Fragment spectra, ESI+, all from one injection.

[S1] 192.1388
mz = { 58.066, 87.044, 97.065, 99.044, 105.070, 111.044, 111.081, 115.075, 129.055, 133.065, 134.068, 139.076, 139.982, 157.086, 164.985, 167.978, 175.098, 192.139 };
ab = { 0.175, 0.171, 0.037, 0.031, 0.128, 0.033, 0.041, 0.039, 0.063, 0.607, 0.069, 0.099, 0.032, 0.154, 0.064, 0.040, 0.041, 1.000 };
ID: Ion formula C12H18NO+; adduct and structure open. May be an in-source fragment. Estimated probability 0.91. Retention 34 s.
Peaks:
- 58.066 C3H8N+
- 97.065 C6H9O+ loss of C6H9N
- 105.070 C8H9+ loss of C4H9NO
- 111.081 C7H11O+ loss of C5H7N
- 133.065 C9H9O+ loss of C3H9N
- 192.139 precursor

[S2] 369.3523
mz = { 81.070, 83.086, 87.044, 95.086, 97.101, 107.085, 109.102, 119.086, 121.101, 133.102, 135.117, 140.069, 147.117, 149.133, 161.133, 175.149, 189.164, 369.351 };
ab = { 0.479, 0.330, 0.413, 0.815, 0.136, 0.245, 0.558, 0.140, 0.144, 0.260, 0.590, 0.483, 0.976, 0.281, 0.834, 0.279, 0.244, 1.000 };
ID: Ion formula C27H45+; adduct and structure open. Estimated probability 1.00. Retention 69 s.
Peaks:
- 81.070 C6H9+
- 83.086 C6H11+
- 95.086 C7H11+
- 97.101 C7H13+
- 107.085 C8H11+
- 109.102 C8H13+
- 119.086 C9H11+
- 121.101 C9H13+
- 133.102 C10H13+
- 135.117 C10H15+
- 147.117 C11H15+
- 149.133 C11H17+
- 161.133 C12H17+
- 175.149 C13H19+
- 189.164 C14H21+
- 369.351 precursor

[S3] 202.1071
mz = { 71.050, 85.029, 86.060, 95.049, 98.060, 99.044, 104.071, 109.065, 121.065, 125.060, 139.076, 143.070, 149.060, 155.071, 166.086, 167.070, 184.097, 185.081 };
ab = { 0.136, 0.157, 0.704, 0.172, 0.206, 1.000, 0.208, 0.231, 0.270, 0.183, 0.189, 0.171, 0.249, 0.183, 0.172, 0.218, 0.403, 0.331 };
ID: Ion formula C9H16NO4+; adduct and structure open. Estimated probability 1.00. Retention 48 s.
Peaks:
- 71.050 C4H7O+
- 85.029 C4H5O2+
- 86.060 C4H8NO+
- 95.049 C6H7O+
- 98.060 C5H8NO+
- 99.044 C5H7O2+
- 104.071 C4H10NO2+ loss of C5H6O2
- 109.065 C7H9O+ loss of C2H7NO3
- 121.065 C8H9O+ loss of CH7NO3
- 125.060 C7H9O2+ loss of C2H7NO2
- 139.076 C8H11O2+ loss of CH5NO2
- 143.070 C7H11O3+ loss of C2H5NO
- 149.060 C9H9O2+ loss of 2 H2O + NH3
- 155.071 C8H11O3+ loss of CH5NO
- 166.086 C9H12NO2+ loss of 2 H2O
- 167.070 C9H11O3+ loss of H2O + NH3
- 184.097 C9H14NO3+ loss of H2O
- 185.081 C9H13O4+ loss of NH3

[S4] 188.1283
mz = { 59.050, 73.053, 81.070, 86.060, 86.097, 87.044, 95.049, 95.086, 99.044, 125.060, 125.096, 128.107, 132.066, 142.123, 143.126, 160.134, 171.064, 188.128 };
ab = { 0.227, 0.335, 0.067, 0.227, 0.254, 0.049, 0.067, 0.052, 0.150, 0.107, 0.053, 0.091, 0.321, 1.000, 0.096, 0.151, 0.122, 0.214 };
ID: Ion formula C9H18NO3+; adduct and structure open. Likely class: Carboxylic acids and derivatives. Estimated probability 0.99. Retention 32 s.
Peaks:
- 59.050 C3H7O+
- 81.070 C6H9+
- 86.060 C4H8NO+
- 86.097 C5H12N+
- 87.044 C4H7O2+
- 95.049 C6H7O+ loss of C3H11NO2
- 95.086 C7H11+ loss of C2H7NO3
- 99.044 C5H7O2+ loss of C4H11NO
- 125.060 C7H9O2+ loss of C2H9NO
- 125.096 C8H13O+ loss of CH5NO2
- 128.107 C7H14NO+ loss of C2H4O2
- 132.066 C5H10NO3+ loss of C4H8
- 142.123 C8H16NO+ loss of CH2O2
- 160.134 C8H18NO2+ loss of CO
- 188.128 precursor

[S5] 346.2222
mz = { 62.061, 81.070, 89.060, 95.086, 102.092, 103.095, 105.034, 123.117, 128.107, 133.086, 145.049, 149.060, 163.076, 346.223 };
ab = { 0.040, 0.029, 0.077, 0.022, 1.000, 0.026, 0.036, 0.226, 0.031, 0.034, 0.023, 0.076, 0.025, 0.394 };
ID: Ion formula C17H32NO6+; adduct and structure open. Estimated probability 0.99. Retention 74 s.
Peaks:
- 62.061 C2H8NO+
- 89.060 C4H9O2+
- 102.092 C5H12NO+
- 123.117 C9H15+
- 149.060 C9H9O2+
- 346.223 precursor

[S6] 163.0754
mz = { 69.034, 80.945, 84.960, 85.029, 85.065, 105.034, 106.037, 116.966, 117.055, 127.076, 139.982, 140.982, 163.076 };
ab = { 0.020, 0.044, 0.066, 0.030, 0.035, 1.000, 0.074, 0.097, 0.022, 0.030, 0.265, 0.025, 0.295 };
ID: Ion formula C10H11O2+; adduct and structure open. May be an in-source fragment. Estimated probability 1.00. Retention 32 s.
Peaks:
- 105.034 C7H5O+ loss of C3H6O
- 163.076 precursor

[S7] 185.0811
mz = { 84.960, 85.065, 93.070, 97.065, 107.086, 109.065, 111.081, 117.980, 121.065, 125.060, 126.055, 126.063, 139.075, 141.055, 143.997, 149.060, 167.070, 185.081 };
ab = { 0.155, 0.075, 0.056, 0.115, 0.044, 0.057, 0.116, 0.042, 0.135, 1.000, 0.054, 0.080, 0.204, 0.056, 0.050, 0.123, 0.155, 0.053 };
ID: Ion formula C9H13O4+; adduct and structure open. Estimated probability 1.00. Retention 58 s.
Peaks:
- 85.065 C5H9O+
- 93.070 C7H9+ loss of C2H4O4
- 97.065 C6H9O+ loss of C3H4O3
- 107.086 C8H11+ loss of CH2O4
- 109.065 C7H9O+ loss of C2H4O3
- 111.081 C7H11O+ loss of C2H2O3
- 121.065 C8H9O+ loss of CH2O2 + H2O
- 125.060 C7H9O2+ loss of C2H4O2
- 139.075 C8H11O2+ loss of CH2O2
- 141.055 C7H9O3+ loss of C2H4O
- 149.060 C9H9O2+ loss of 2 H2O
- 167.070 C9H11O3+ loss of H2O
- 185.081 precursor

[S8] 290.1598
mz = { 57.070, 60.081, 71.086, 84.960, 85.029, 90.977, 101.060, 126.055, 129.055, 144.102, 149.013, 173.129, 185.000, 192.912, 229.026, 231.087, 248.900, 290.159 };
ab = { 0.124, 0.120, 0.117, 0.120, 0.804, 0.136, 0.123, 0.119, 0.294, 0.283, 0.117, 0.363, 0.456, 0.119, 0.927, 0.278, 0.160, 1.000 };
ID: [M+H]+ of CAR 6:1;O2, C13H23NO6 (rule-based lipid annotation). The places of the oxygens and of any double bond are not determined. Retention 37 s.
Peaks:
- 57.070 C4H9+
- 60.081 C3H10N+
- 71.086 C5H11+
- 85.029 C4H5O2+
- 101.060 C5H9O2+
- 126.055 C6H8NO2+
- 129.055 C6H9O3+
- 144.102 C7H14NO2+
- 231.087 C10H15O6+ loss of C3H9N
- 290.159 precursor

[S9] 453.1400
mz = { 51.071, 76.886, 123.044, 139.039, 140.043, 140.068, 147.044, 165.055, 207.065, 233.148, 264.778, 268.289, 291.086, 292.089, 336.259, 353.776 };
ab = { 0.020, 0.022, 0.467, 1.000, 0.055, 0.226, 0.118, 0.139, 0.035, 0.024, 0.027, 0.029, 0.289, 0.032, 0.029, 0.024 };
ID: C21H25O11+; most likely C21H24O11 as [M+H]+. No structure assigned. Estimated probability 0.97. Retention 59 s.
Peaks:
- 123.044 C7H7O2+
- 139.039 C7H7O3+
- 147.044 C9H7O2+
- 165.055 C9H9O3+
- 291.086 C15H15O6+
Chance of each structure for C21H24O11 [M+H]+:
- Catechin 7-O-glucopyranoside, OCC1OC(Oc2cc(O)c3c(c2)OC(c2ccc(O)c(O)c2)C(O)C3)C(O)C(O)C1O, p=50%
- Catechin-5-O-glucoside, OCC1OC(Oc2cc(O)cc3c2CC(O)C(c2ccc(O)c(O)c2)O3)C(O)C(O)C1O, p=17%
- Catechin 4'-O-glucopyranoside, OCC1OC(Oc2ccc(C3Oc4cc(O)cc(O)c4CC3O)cc2O)C(O)C(O)C1O, p=7%
- Catechin 3'-glucoside, OCC1OC(Oc2cc(C3Oc4cc(O)cc(O)c4CC3O)ccc2O)C(O)C(O)C1O, p=5%
- other, p=21%

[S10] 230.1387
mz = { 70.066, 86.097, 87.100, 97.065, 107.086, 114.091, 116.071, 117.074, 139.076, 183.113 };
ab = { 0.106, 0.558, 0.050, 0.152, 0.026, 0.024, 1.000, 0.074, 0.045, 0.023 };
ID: Ion formula C11H20NO4+; adduct and structure open. Estimated probability 1.00. Retention 67 s.
Peaks:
- 70.066 C4H8N+
- 86.097 C5H12N+
- 97.065 C6H9O+
- 116.071 C5H10NO2+
- 139.076 C8H11O2+ loss of C3H9NO2

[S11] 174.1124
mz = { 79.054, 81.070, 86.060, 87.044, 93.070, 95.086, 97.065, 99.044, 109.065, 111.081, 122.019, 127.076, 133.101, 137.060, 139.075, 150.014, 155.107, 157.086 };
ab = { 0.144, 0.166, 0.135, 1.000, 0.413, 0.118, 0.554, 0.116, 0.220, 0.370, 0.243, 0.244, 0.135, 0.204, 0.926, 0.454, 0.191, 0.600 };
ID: C8H16NO3+; most likely C8H12O3 as [M+NH4]+. No structure assigned. Estimated probability 0.97. Retention 71 s.
Peaks:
- 79.054 C6H7+ loss of C2H9NO3
- 81.070 C6H9+ loss of C2H7NO3
- 87.044 C4H7O2+ loss of C4H9NO
- 93.070 C7H9+ loss of CH7NO3
- 95.086 C7H11+ loss of CH5NO3
- 97.065 C6H9O+ loss of C2H7NO2
- 99.044 C5H7O2+ loss of C3H9NO
- 109.065 C7H9O+ loss of CH7NO2
- 111.081 C7H11O+ loss of CH5NO2
- 127.076 C7H11O2+ loss of CH5NO
- 139.075 C8H11O2+ loss of H2O + NH3
- 157.086 C8H13O3+ loss of NH3

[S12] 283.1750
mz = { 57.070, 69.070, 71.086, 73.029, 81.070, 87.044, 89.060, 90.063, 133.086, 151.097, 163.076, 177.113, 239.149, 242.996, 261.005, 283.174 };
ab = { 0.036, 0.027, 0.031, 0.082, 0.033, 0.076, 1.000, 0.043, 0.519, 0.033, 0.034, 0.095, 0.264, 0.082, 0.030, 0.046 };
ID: C12H26O7, [M+H]+: Hexaethylene glycol or an isomer (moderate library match). OCCOCCOCCOCCOCCOCCO. Retention 56 s.
Peaks:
- 87.044 C4H7O2+
- 89.060 C4H9O2+
- 133.086 C6H13O3+
- 151.097 C6H15O4+
- 177.113 C8H17O4+
- 239.149 C10H23O6+ loss of C2H4O
- 283.174 precursor

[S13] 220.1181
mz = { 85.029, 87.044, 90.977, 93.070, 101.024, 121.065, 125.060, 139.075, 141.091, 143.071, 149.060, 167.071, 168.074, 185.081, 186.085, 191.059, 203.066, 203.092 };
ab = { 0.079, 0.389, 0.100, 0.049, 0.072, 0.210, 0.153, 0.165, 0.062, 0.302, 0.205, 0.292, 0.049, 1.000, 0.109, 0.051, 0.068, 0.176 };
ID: Ion formula C9H18NO5+; adduct and structure open. Estimated probability 0.99. Retention 49 s.
Peaks:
- 85.029 C4H5O2+
- 87.044 C4H7O2+
- 93.070 C7H9+
- 101.024 C4H5O3+
- 121.065 C8H9O+ loss of CH9NO4
- 125.060 C7H9O2+ loss of C2H9NO3
- 139.075 C8H11O2+ loss of CH7NO3
- 141.091 C8H13O2+ loss of CH5NO3
- 143.071 C7H11O3+ loss of C2H7NO2
- 149.060 C9H9O2+ loss of H9NO3
- 167.071 C9H11O3+ loss of 2 H2O + NH3
- 185.081 C9H13O4+ loss of H2O + NH3
- 203.092 C9H15O5+ loss of NH3

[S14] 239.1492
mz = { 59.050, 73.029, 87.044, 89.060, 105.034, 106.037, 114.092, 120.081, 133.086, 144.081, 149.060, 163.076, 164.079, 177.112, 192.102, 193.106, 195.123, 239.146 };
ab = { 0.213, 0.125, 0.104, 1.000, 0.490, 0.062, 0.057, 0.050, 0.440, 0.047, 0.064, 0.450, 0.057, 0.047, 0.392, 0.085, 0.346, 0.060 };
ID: Ion formula C10H23O6+; adduct and structure open. May be an in-source fragment. Estimated probability 0.97. Retention 34 s.
Peaks:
- 59.050 C3H7O+
- 73.029 C3H5O2+
- 87.044 C4H7O2+
- 89.060 C4H9O2+
- 105.034 C7H5O+
- 133.086 C6H13O3+
- 177.112 C8H17O4+ loss of C2H6O2
- 195.123 C8H19O5+ loss of C2H4O

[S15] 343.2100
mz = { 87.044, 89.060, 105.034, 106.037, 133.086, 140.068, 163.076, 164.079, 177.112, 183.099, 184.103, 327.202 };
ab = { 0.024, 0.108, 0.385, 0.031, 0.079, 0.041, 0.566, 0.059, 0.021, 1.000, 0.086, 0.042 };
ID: Ion formula C16H32NaO6+; adduct and structure open. Estimated probability 0.97. Retention 64 s.
Peaks:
- 89.060 C4H9O2+
- 105.034 C7H5O+
- 133.086 C6H13O3+
- 163.076 C10H11O2+
- 183.099 C8H16NaO3+

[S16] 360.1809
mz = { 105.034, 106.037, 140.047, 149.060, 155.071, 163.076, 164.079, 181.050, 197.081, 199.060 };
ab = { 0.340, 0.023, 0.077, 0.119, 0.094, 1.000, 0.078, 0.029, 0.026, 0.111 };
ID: C20H26NO5+; most likely C20H22O5 as [M+NH4]+. No structure assigned. Estimated probability 0.91. Retention 67 s.
Peaks:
- 105.034 C7H5O+
- 149.060 C9H9O2+
- 155.071 C8H11O3+
- 163.076 C10H11O2+
- 199.060 C9H11O5+
Chance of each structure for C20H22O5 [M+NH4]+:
- Di(propylene glycol) dibenzoate, CC(COCC(C)OC(=O)c1ccccc1)OC(=O)c1ccccc1, p=30%
- 2-(2-benzoyloxypropoxy)propyl benzoate, CC(COC(=O)c1ccccc1)OCC(C)OC(=O)c1ccccc1, p=14%
- 3-(3-benzoyloxypropoxy)propyl benzoate, O=C(OCCCOCCCOC(=O)c1ccccc1)c1ccccc1, p=8%
- 2-(1-benzoyloxypropan-2-yloxy)propyl benzoate, CC(COC(=O)c1ccccc1)OC(C)COC(=O)c1ccccc1, p=7%
- other, p=41%

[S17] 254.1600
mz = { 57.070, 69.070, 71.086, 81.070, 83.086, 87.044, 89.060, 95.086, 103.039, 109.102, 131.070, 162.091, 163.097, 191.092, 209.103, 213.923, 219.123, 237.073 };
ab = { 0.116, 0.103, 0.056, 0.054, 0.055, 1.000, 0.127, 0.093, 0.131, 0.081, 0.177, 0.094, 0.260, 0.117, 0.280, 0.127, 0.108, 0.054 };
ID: C10H24NO6+; most likely C10H20O6 as [M+NH4]+. No structure assigned. Estimated probability 0.95. Retention 37 s.
Peaks:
- 57.070 C4H9+
- 69.070 C5H9+
- 71.086 C5H11+
- 81.070 C6H9+
- 83.086 C6H11+
- 87.044 C4H7O2+
- 89.060 C4H9O2+
- 95.086 C7H11+
- 103.039 C4H7O3+
- 109.102 C8H13+
- 131.070 C6H11O3+
- 163.097 C7H15O4+ loss of C3H9NO2
- 191.092 C8H15O5+ loss of C2H9NO
- 209.103 C8H17O6+ loss of C2H7N
- 219.123 C10H19O5+ loss of H2O + NH3

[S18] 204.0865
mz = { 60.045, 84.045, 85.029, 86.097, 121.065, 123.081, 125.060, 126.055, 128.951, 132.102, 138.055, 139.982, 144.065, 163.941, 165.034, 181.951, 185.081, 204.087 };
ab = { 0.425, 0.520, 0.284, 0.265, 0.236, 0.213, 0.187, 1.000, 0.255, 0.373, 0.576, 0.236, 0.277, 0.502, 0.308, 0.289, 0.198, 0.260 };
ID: Ion formula C8H14NO5+; adduct and structure open. Estimated probability 1.00. Retention 44 s.
Peaks:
- 60.045 C2H6NO+
- 84.045 C4H6NO+
- 85.029 C4H5O2+
- 86.097 C5H12N+
- 125.060 C7H9O2+ loss of CH5NO3
- 126.055 C6H8NO2+ loss of C2H6O3
- 132.102 C6H14NO2+ loss of C2O3
- 138.055 C7H8NO2+ loss of CH6O3
- 144.065 C6H10NO3+ loss of C2H4O2
- 204.087 precursor

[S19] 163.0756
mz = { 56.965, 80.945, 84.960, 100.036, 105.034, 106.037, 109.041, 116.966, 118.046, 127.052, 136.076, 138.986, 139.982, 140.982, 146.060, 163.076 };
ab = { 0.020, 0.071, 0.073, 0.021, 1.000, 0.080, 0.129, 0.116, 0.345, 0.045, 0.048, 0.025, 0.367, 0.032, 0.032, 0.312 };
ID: Ion formula C10H11O2+; adduct and structure open. Estimated probability 1.00. Retention 63 s.
Peaks:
- 105.034 C7H5O+ loss of C3H6O
- 163.076 precursor
Chance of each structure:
- Benzoylacetone, CC(=O)CC(=O)c1ccccc1 as [M+H]+, p=30%
- 2-hydroxypropyl benzoate, CC(O)COC(=O)c1ccccc1 as [M+H-H2O]+, p=4%
- other, p=66%

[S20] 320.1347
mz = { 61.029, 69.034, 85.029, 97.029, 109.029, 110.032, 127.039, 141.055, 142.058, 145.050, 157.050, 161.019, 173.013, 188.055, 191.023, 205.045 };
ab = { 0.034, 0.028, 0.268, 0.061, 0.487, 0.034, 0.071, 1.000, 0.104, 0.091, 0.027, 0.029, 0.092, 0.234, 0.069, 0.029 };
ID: Ion formula C13H22NO8+; adduct and structure open. Estimated probability 1.00. Retention 31 s.
Peaks:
- 85.029 C4H5O2+
- 97.029 C5H5O2+
- 109.029 C6H5O2+
- 127.039 C6H7O3+
- 141.055 C7H9O3+
- 145.050 C6H9O4+
- 188.055 C7H10NO5+

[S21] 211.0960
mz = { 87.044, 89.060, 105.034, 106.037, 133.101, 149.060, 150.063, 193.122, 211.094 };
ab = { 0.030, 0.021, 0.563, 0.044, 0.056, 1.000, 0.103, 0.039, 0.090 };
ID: Ion formula C11H15O4+; adduct and structure open. May be an in-source fragment. Estimated probability 1.00. Retention 71 s.
Peaks:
- 105.034 C7H5O+
- 133.101 C10H13+ loss of CH2O4
- 149.060 C9H9O2+ loss of C2H6O2
- 211.094 precursor

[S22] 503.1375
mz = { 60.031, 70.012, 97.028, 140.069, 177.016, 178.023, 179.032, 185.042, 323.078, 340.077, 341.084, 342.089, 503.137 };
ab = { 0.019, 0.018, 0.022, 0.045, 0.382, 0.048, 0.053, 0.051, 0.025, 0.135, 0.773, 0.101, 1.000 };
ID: C19H28NaO14+; most likely C19H28O14 as [M+Na]+. No structure assigned. Estimated probability 0.99. Retention 28 s.
Peaks:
- 177.016 C7H6NaO4+
- 179.032 C7H8NaO4+
- 185.042 C6H10NaO5+
- 340.077 C13H17NaO9+•
- 341.084 C13H18NaO9+
- 503.137 precursor
Chance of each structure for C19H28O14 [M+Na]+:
- COc1cc(O)cc(OC2OC(CO)C(O)C(O)C2O)c1OC1OC(CO)C(O)C(O)C1O (in silico), p=11%
- COc1c(OC2OC(CO)C(O)C(O)C2O)ccc(OC2OC(CO)C(O)C(O)C2O)c1O (in silico), p=4%
- COc1cc(OC2OC(CO)C(O)C(O)C2O)cc(O)c1OC1OC(CO)C(O)C(O)C1O (in silico), p=4%
- other, p=81%

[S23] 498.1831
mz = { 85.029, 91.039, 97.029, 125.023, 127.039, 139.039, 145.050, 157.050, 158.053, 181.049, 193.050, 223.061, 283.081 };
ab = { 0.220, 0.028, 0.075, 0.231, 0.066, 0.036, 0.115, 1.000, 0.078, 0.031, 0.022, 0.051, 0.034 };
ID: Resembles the [M+NH4]+ spectrum of Orcinol gentiobioside (Cc1cc(O)cc(OC2OC(COC3OC(CO)C(O)C(O)C3O)C(O)C(O)C2O)c1, m/z 466.1919); the precursor differs by +O2. Likely C19H28O14, observed as [M+NH4]+. The scaffold is a hypothesis. Retention 28 s.
Peaks:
- 85.029 C4H5O2+
- 97.029 C5H5O2+
- 127.039 C6H7O3+
- 139.039 C7H7O3+
- 145.050 C6H9O4+
- 157.050 C7H9O4+
- 181.049 C9H9O4+
- 223.061 C11H11O5+

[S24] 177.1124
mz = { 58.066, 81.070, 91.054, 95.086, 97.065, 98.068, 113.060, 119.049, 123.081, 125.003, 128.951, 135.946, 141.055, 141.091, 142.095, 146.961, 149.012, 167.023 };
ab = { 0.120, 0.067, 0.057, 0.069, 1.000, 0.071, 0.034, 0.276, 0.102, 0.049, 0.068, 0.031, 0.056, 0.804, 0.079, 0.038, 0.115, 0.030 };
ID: C8H17O4+; most likely C8H16O4 as [M+H]+. No structure assigned. Estimated probability 0.95. Retention 46 s.
Peaks:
- 81.070 C6H9+ loss of C2H8O4
- 91.054 C7H7+ loss of CH10O4
- 95.086 C7H11+ loss of CH6O4
- 97.065 C6H9O+ loss of C2H8O3
- 123.081 C8H11O+ loss of 3 H2O
- 141.091 C8H13O2+ loss of 2 H2O
Chance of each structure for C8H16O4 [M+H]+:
- CC(O)C1(O)CCC(O)OC1C (in silico), p=18%
- 2,3-Dihydropyrenophorolic acid, CC(O)CCC(O)CCC(=O)O, p=4%
- other, p=78%

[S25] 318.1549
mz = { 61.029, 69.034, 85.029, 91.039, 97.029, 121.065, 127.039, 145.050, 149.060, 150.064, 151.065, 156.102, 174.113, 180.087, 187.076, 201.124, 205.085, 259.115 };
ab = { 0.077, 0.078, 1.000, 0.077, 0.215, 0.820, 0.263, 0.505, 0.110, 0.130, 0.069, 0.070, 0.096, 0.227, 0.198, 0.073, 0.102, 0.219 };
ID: Ion formula C14H24NO7+; adduct and structure open. Estimated probability 1.00. Retention 42 s.
Peaks:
- 61.029 C2H5O2+
- 69.034 C4H5O+
- 85.029 C4H5O2+
- 91.039 C3H7O3+
- 97.029 C5H5O2+
- 121.065 C8H9O+
- 127.039 C6H7O3+
- 145.050 C6H9O4+
- 149.060 C9H9O2+
- 156.102 C8H14NO2+
- 174.113 C8H16NO3+
- 180.087 C6H14NO5+
- 187.076 C12H11O2+
- 205.085 C12H13O3+

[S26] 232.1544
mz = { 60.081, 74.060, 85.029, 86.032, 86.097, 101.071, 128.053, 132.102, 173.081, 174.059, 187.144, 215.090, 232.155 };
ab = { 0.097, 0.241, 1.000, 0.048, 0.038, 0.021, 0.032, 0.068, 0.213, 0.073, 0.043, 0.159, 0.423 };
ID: [M+H]+ of CAR 4:0, C11H21NO4 (rule-based lipid annotation). Retention 40 s.
Peaks:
- 60.081 C3H10N+
- 74.060 C3H8NO+
- 85.029 C4H5O2+
- 132.102 C6H14NO2+
- 173.081 C8H13O4+ loss of C3H9N
- 232.155 precursor

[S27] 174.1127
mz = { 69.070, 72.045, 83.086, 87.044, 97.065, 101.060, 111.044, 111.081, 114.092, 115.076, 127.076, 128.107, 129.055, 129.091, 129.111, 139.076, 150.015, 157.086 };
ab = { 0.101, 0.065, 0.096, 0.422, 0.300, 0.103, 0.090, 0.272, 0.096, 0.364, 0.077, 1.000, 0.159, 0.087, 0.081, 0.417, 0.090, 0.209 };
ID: Ion formula C8H16NO3+; adduct and structure open. Estimated probability 1.00. Retention 32 s.
Peaks:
- 69.070 C5H9+
- 72.045 C3H6NO+
- 83.086 C6H11+ loss of C2H5NO3
- 87.044 C4H7O2+ loss of C4H9NO
- 97.065 C6H9O+ loss of C2H7NO2
- 101.060 C5H9O2+ loss of C3H7NO
- 111.044 C6H7O2+ loss of C2H9NO
- 111.081 C7H11O+ loss of CH5NO2
- 114.092 C6H12NO+ loss of C2H4O2
- 115.076 C6H11O2+ loss of C2H5NO
- 127.076 C7H11O2+ loss of CH5NO
- 128.107 C7H14NO+ loss of CH2O2
- 129.055 C6H9O3+ loss of C2H7N
- 129.091 C7H13O2+ loss of CH3NO
- 139.076 C8H11O2+ loss of H2O + NH3
- 157.086 C8H13O3+ loss of NH3

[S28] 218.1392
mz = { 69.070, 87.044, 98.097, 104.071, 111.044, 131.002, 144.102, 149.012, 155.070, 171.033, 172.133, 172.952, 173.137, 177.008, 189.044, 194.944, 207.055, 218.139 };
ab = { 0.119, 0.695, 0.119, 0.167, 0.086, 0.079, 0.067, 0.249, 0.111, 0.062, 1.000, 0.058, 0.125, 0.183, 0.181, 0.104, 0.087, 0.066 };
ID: Ion formula C10H20NO4+; adduct and structure open. Estimated probability 1.00. Retention 55 s.
Peaks:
- 69.070 C5H9+
- 87.044 C4H7O2+
- 98.097 C6H12N+
- 104.071 C4H10NO2+
- 111.044 C6H7O2+
- 144.102 C7H14NO2+ loss of C3H6O2
- 155.070 C8H11O3+ loss of C2H9NO
- 172.133 C9H18NO2+ loss of CH2O2
- 218.139 precursor

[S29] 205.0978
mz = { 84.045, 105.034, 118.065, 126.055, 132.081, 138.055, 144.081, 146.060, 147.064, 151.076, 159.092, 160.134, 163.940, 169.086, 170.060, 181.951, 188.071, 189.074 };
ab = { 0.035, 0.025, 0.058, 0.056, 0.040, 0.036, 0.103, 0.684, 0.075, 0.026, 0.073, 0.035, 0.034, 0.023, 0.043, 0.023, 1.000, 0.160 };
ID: [M+H]+, C11H12N2O2, NC(Cc1c[nH]c2ccccc12)C(=O)O, Tryptophan [level 2] Alternative with the same formula: O=C(O)CNCc1c[nH]c2ccccc12. Retention 68 s.
Peaks:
- 118.065 C8H8N+ loss of C3H5NO2
- 132.081 C9H10N+ loss of C2H3NO2
- 144.081 C10H10N+ loss of CH3NO2
- 146.060 C9H8NO+ loss of C2H5NO
- 159.092 C10H11N2+ loss of CH2O2
- 170.060 C11H8NO+ loss of H2O + NH3
- 188.071 C11H10NO2+ loss of NH3

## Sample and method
Source: Homo sapiens
Mass spectrometer: Q Exactive
Time: day 7
Extract: ethanol-water (9:1)
Material: feces
Method: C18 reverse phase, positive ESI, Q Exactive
